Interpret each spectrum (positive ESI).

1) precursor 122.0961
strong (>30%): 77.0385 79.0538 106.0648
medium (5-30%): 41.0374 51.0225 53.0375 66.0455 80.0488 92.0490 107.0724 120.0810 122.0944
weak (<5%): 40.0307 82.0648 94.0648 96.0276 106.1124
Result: Ion C8H12N+, likely [M+H]+ of C8H11N; structure open. Class: Pyridines and derivatives. Confidence 0.99. Eluted at 17.4 min.
Chance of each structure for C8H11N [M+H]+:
2,4,6-Trimethylpyridine, Cc1cc(C)nc(C)c1, p=0.28
2,3,6-trimethylpyridine, Cc1ccc(C)c(C)n1, p=0.06
2,3,5-Trimethylpyridine, Cc1cnc(C)c(C)c1, p=0.04
other, p=0.62

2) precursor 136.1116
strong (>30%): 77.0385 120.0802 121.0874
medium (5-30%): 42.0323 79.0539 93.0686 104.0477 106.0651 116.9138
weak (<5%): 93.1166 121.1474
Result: Peaks explained: 120.0802 C8H10N+, 77.0385 C6H5+. The ion is C9H14N+. Confidence 1.00. Eluted at 17.4 min.

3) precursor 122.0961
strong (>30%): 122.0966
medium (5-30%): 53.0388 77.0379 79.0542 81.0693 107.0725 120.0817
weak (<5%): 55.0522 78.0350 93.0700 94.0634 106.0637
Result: Fragments: 93.0700 C7H9+, 81.0693 C6H9+, 79.0542 C6H7+, 77.0379 C6H5+, 53.0388 C4H5+. The ion is C8H12N+. Class: Pyridines and derivatives. Confidence 1.00. Eluted at 17.4 min.

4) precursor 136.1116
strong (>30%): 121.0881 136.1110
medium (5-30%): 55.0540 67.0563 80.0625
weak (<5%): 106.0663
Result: The ion is C9H14N+. Confidence 1.00. Eluted at 17.4 min.

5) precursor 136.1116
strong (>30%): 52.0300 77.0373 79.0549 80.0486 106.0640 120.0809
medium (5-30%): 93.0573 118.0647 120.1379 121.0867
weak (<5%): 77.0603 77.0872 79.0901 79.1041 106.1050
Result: Peaks explained: 120.0809 C8H10N+, 106.0640 C7H8N+. The ion is C9H14N+. Confidence 1.00. Eluted at 17.4 min.

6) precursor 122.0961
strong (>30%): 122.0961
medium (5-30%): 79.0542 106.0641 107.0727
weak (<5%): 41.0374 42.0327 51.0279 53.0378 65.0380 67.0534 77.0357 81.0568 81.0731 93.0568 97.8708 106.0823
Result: Main product ions: 106.0641 C7H8N+, 79.0542 C6H7+, 53.0378 C4H5+. Ion C8H12N+, likely [M+H]+ of C8H11N; structure open. Class: Pyridines and derivatives. Confidence 0.97. Eluted at 17.5 min.
Chance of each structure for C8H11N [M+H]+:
2,4,6-Trimethylpyridine, Cc1cc(C)nc(C)c1, p=0.48
2,3,6-trimethylpyridine, Cc1ccc(C)c(C)n1, p=0.06
other, p=0.46

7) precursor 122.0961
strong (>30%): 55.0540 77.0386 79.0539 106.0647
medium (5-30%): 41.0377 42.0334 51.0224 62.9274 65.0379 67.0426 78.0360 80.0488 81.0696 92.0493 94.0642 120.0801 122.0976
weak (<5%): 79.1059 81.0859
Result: Fragment formulas: 106.0647 C7H8N+, 81.0696 C6H9+, 79.0539 C6H7+, 77.0386 C6H5+, 55.0540 C4H7+, 51.0224 C4H3+. Ion C8H12N+, likely [M+H]+ of C8H11N; structure open. Class: Pyridines and derivatives. Confidence 0.98. Eluted at 17.5 min.
Chance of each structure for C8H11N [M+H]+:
2,4,6-Trimethylpyridine, Cc1cc(C)nc(C)c1, p=0.09
2,3,5-Trimethylpyridine, Cc1cnc(C)c(C)c1, p=0.07
2,4,5-trimethylpyridine, Cc1cc(C)c(C)cn1, p=0.06
2,3,6-trimethylpyridine, Cc1ccc(C)c(C)n1, p=0.05
other, p=0.73

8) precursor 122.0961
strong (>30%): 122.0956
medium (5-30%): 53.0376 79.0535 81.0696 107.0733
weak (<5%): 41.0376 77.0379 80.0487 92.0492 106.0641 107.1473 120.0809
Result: Fragments: 106.0641 C7H8N+, 81.0696 C6H9+, 79.0535 C6H7+, 53.0376 C4H5+. The ion is C8H12N+. Class: Pyridines and derivatives. Confidence 1.00. Eluted at 17.5 min.

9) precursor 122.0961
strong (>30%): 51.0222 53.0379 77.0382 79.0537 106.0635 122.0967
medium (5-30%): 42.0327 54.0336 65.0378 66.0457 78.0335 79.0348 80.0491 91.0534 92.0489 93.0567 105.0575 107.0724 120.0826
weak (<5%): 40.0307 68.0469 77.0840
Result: Fragment formulas: 79.0537 C6H7+, 77.0382 C6H5+. The ion is C8H12N+. Class: Pyridines and derivatives. Confidence 1.00. Eluted at 17.5 min.

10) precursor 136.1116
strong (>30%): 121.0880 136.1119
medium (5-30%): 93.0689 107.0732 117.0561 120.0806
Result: The ion is C9H14N+. Confidence 1.00. Eluted at 17.5 min.

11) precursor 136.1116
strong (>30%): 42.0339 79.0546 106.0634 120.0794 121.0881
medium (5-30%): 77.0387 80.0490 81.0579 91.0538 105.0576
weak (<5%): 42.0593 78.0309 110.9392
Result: Assigned ions: 91.0538 C7H7+, 79.0546 C6H7+, 42.0339 C2H4N+. The ion is C9H14N+. Confidence 1.00. Eluted at 17.5 min.

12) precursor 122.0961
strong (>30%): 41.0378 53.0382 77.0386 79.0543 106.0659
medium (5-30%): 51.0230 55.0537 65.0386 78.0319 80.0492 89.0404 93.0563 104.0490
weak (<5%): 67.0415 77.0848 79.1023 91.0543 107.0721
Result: Fragments: 80.0492 C5H6N+, 79.0543 C6H7+, 77.0386 C6H5+, 65.0386 C5H5+, 53.0382 C4H5+, 41.0378 C3H5+. Ion C8H12N+, likely [M+H]+ of C8H11N; structure open. Class: Pyridines and derivatives. Confidence 0.97. Eluted at 17.5 min.
Chance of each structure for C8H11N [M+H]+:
2,4,6-Trimethylpyridine, Cc1cc(C)nc(C)c1, p=0.28
2,3,6-trimethylpyridine, Cc1ccc(C)c(C)n1, p=0.06
2,3,5-Trimethylpyridine, Cc1cnc(C)c(C)c1, p=0.04
other, p=0.62

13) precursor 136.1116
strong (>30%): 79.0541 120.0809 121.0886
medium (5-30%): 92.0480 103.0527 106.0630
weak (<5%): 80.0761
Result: Fragments: 120.0809 C8H10N+, 79.0541 C6H7+. The ion is C9H14N+. Confidence 1.00. Eluted at 17.6 min.

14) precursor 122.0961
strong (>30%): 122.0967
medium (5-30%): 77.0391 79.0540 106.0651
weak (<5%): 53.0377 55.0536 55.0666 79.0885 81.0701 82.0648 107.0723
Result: Main product ions: 106.0651 C7H8N+, 82.0648 C5H8N+, 81.0701 C6H9+, 79.0540 C6H7+, 77.0391 C6H5+, 55.0536 C4H7+. Ion C8H12N+, likely [M+H]+ of C8H11N; structure open. Class: Pyridines and derivatives. Confidence 0.94. Eluted at 17.6 min.
Chance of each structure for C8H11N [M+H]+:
2,4,6-Trimethylpyridine, Cc1cc(C)nc(C)c1, p=0.48
2,3,6-trimethylpyridine, Cc1ccc(C)c(C)n1, p=0.06
other, p=0.46

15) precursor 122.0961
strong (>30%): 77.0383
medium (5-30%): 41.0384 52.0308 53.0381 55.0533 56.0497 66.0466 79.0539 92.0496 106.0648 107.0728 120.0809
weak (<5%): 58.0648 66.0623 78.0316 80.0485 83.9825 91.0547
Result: Peaks explained: 106.0648 C7H8N+, 77.0383 C6H5+, 53.0381 C4H5+, 41.0384 C3H5+. Ion C8H12N+, likely [M+H]+ of C8H11N; structure open. Confidence 0.90. Eluted at 17.6 min.
Chance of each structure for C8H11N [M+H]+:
N,N-Dimethylaniline, CN(C)c1ccccc1, p=0.20
1-cyclopenta-2,4-dien-1-ylidene-N,N-dimethylmethanamine, CN(C)C=C1C=CC=C1, p=0.05
other, p=0.75

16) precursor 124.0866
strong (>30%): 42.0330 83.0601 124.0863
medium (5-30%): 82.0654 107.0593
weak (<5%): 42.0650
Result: Peaks explained: 83.0601 C4H7N2+, 42.0330 C2H4N+. The ion is C6H10N3+. Confidence 1.00. Eluted at 17.6 min.

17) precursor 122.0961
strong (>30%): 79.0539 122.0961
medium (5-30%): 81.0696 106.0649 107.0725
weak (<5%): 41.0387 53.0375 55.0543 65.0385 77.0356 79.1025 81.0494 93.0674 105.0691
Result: Assigned ions: 106.0649 C7H8N+, 81.0696 C6H9+, 79.0539 C6H7+, 55.0543 C4H7+. Ion C8H12N+, likely [M+H]+ of C8H11N; structure open. Class: Pyridines and derivatives. Confidence 0.96. Eluted at 17.6 min.
Chance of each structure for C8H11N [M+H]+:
2,4,6-Trimethylpyridine, Cc1cc(C)nc(C)c1, p=0.48
2,3,6-trimethylpyridine, Cc1ccc(C)c(C)n1, p=0.06
other, p=0.46

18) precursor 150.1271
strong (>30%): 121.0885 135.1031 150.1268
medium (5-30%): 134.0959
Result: The ion is C10H16N+. Confidence 1.00. Eluted at 17.6 min.

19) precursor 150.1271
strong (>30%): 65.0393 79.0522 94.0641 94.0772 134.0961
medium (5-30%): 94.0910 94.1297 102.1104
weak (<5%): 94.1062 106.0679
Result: Peaks explained: 134.0961 C9H12N+, 94.0641 C6H8N+, 65.0393 C5H5+. The ion is C10H16N+. Confidence 0.93. Eluted at 17.6 min.

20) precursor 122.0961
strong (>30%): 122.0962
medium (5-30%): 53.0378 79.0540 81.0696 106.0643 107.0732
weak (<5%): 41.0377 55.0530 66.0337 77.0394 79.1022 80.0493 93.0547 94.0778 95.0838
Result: Peaks explained: 106.0643 C7H8N+, 81.0696 C6H9+, 79.0540 C6H7+. The ion is C8H12N+. Class: Pyridines and derivatives. Confidence 1.00. Eluted at 17.6 min.

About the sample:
Sample origin: Aspergillus section Flavi
Acquired on: Agilent Quadrupole Time-of-Flight LC/MS
Preparation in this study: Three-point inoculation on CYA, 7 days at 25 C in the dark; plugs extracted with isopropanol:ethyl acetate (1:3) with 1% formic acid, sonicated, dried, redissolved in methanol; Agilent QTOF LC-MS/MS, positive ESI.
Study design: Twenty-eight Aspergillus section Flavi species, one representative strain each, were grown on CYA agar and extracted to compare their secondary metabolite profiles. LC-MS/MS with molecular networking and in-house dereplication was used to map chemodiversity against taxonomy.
Time: 7 days
Material: agar culture plugs
Medium: Czapek yeast agar (CYA)
Extract: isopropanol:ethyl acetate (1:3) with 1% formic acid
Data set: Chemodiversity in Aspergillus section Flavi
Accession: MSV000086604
